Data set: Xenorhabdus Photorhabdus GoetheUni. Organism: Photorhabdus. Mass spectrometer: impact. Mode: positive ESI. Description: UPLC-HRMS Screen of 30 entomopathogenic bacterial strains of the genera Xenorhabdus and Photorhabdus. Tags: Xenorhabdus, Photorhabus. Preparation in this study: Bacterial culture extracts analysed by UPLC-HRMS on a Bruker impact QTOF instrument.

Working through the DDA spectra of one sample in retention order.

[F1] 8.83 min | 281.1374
top, 50-100% | 107.084 [C8H11+] 135.079 [C9H11O+]
mid, 4-15% | 105.068 [C8H9+] 108.087 119.058 119.083 [C9H11+] 133.063 [C9H9O+] 136.082
low, 0-4% | 111.043
Best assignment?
Composition C15H21O5+; not identified further.
Structure candidates, most likely first: C=CC1=CC=C(C2OCC3OC(O)CC(O)C3O2)CC1 as [M+H]+ 0.06; Cc1ccc(C2OC(CO)C(O)C(C(O)CO)O2)cc1C as [M+H-H2O]+ 0.04; not listed 0.90

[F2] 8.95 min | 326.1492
top, 50-100% | 167.059 [C11H7N2+] 280.144 [C17H18N3O+ loss of CH2O2]
high, 15-50% | 185.069 [C11H9N2O+] 195.054 [C12H7N2O+]
mid, 4-15% | 140.049 [C10H6N+] 212.080 [C12H10N3O+] 213.066 214.068 253.180 326.145 [C18H20N3O3+ (precursor)]
What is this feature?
C18H20N3O3+; most likely C18H19N3O3 as [M+H]+. No structure assigned.
Structure candidates for C18H19N3O3 [M+H]+, most likely first: CCC(C)C(NC(=O)c1cc2c(cn1)[nH]c1ccccc12)C(=O)O 0.12; CCC(C)C(NC(=O)c1nccc2c1[nH]c1ccccc12)C(=O)O (in silico) 0.09; CC(C)CC(NC(=O)c1cc2c(cn1)[nH]c1ccccc12)C(=O)O 0.05; not listed 0.74

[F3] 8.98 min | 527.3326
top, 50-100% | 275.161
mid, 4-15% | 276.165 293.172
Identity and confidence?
Composition C30H48NaO6+; not identified further.

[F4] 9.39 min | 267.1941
top, 50-100% | 267.195 [C16H27O3+ (precursor)]
mid, 4-15% | 95.047 [C6H7O+] 111.042 [C6H7O2+] 139.038 [C7H7O3+] 169.084 [C9H13O3+ loss of C7H14] 181.086 [C10H13O3+ loss of C6H14] 197.118 211.132 [C12H19O3+ loss of C4H8]
low, 0-4% | 127.074 [C7H11O2+] 224.141
What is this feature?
C16H27O3+; most likely C16H26O3 as [M+H]+. No structure assigned. Likely class: Pyrans.

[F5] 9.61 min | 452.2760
top, 50-100% | 185.078 [C9H13O4+] 311.258 [C19H35O3+]
high, 15-50% | 280.261 [C18H34NO+] 282.279 [C18H36NO+] 312.261 409.285
mid, 4-15% | 132.100 [C6H14NO2+] 186.081 242.176 310.214 [C14H33NO4P+]
Which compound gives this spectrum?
Fragments are those of a lysophosphatidylethanolamine. Mass fits LPE 16:1, C21H42NO7P, as [M+H]+.

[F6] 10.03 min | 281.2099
top, 50-100% | 281.211 [C17H29O3+ (precursor)]
mid, 4-15% | 195.101 [C11H15O3+ loss of C6H14] 211.133 [C12H19O3+ loss of C5H10] 225.148 [C13H21O3+ loss of C4H8]
low, 0-4% | 95.047 [C6H7O+] 95.083 [C7H11+] 139.038 [C7H7O3+] 141.090 [C8H13O2+] 183.101 [C10H15O3+ loss of C7H14] 239.164 [C14H23O3+ loss of C3H6]
What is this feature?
C17H29O3+; most likely C17H28O3 as [M+H]+. No structure assigned. Likely class: Pyrans.
Structure candidates for C17H28O3 [M+H]+, most likely first: Photopyrone C, CCCCCCCCc1c(O)cc(CC(C)C)oc1=O 0.14; CCCCCCCc1c(O)cc(CCCCC)oc1=O (in silico) 0.06; not listed 0.80

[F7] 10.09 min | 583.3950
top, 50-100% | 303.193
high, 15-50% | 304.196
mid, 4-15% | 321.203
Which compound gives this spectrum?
C34H56NaO6+; most likely C17H28O3 as [2M+Na]+. No structure assigned. Likely class: Pyrans. This ion alone may not settle the call.

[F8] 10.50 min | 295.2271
top, 50-100% | 295.226 [C18H31O3+ (precursor)]
mid, 4-15% | 95.084 [C7H11+] 209.118 225.148 [C13H21O3+ loss of C5H10] 239.164 [C14H23O3+ loss of C4H8]
low, 0-4% | 95.047 [C6H7O+] 109.099 [C8H13+] 139.039 [C7H7O3+] 197.116 [C11H17O3+ loss of C7H14] 253.178 [C15H25O3+ loss of C3H6]
What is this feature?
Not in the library, but it fragments like Photopyrone B (CC(C)CCCCc1c(O)cc(CC(C)C)oc1=O) offset by +28.0313 = +C2H4. So [M+H]+ of C18H30O3. The formula is firmer than the structure.

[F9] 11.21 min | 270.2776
top, 50-100% | 158.154 [C9H20NO+] 270.278 [C17H36NO+ (precursor)]
high, 15-50% | 102.089 [C5H12NO+] 159.157 267.195 268.197
mid, 4-15% | 95.048 95.083 [C7H11+] 139.037 214.214 [C13H28NO+ loss of C4H8]
Best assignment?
C17H36NO+; most likely C17H35NO as [M+H]+. No structure assigned.
Structure candidates for C17H35NO [M+H]+, most likely first: N-octylnonanamide, CCCCCCCCNC(=O)CCCCCCCC 0.24; N-(2-ethylhexyl)-3,5,5-trimethylhexanamide, CCCCC(CC)CNC(=O)CC(C)CC(C)(C)C 0.04; 7-methyl-N-octyloctanamide, CCCCCCCCNC(=O)CCCCCC(C)C 0.03; not listed 0.69

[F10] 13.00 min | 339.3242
top, 50-100% | 95.083 [C7H11+] 97.062 [C6H9O+] 97.098 [C7H13+] 107.084 [C8H11+] 109.099 [C8H13+] 111.079 [C7H11O+] 111.115 [C8H15+] 121.099 [C9H13+] 135.115 [C10H15+] 153.127 [C10H17O+]
What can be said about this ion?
C22H43O2+; most likely C22H42O2 as [M+H]+. No structure assigned.

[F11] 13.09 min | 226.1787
top, 50-100% | 95.084 [C7H11+]
high, 15-50% | 107.084 [C8H11+] 109.099 [C8H13+]
mid, 4-15% | 96.936 97.063 [C6H9O+] 105.067 [C8H9+] 121.100 [C9H13+] 131.084 [C10H11+ loss of C3H13NO2] 137.961 173.133 [C13H17+ loss of 2 H2O + NH3]
Annotation?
Composition C13H24NO2+; not identified further.

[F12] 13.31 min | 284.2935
top, 50-100% | 284.294 [C18H38NO+ (precursor)]
mid, 4-15% | 102.090 [C5H12NO+]
low, 0-4% | 97.063 [C6H9O+] 97.100 [C7H13+] 109.099 [C8H13+] 116.103 130.124 142.120 [C8H16NO+] 153.129 158.153 [C9H20NO+]
Annotation?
Composition C18H38NO+; not identified further.
Structure candidates for C18H37NO [M+H]+, most likely first: Dodecanamide, N-hexyl-, CCCCCCCCCCCC(=O)NCCCCCC 0.14; N-tridecylpentanamide, CCCCCCCCCCCCCNC(=O)CCCC 0.05; not listed 0.81

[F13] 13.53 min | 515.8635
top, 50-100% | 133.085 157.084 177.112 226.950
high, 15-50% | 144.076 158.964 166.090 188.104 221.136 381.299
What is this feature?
Unassigned.

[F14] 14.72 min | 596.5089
top, 50-100% | 133.084
high, 15-50% | 177.112 226.951 327.203 579.482 [C32H67O8+ loss of NH3]
mid, 4-15% | 97.100 [C7H13+] 158.964 184.890 593.501 596.511
What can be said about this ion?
C32H70NO8+; most likely C32H66O8 as [M+NH4]+. No structure assigned.
Structure candidates for C32H66O8 [M+NH4]+, most likely first: CCCCCCCCCCCCCCCCCCOCCOCCOCCOCCOCCOCCOCCO 0.52; not listed 0.48
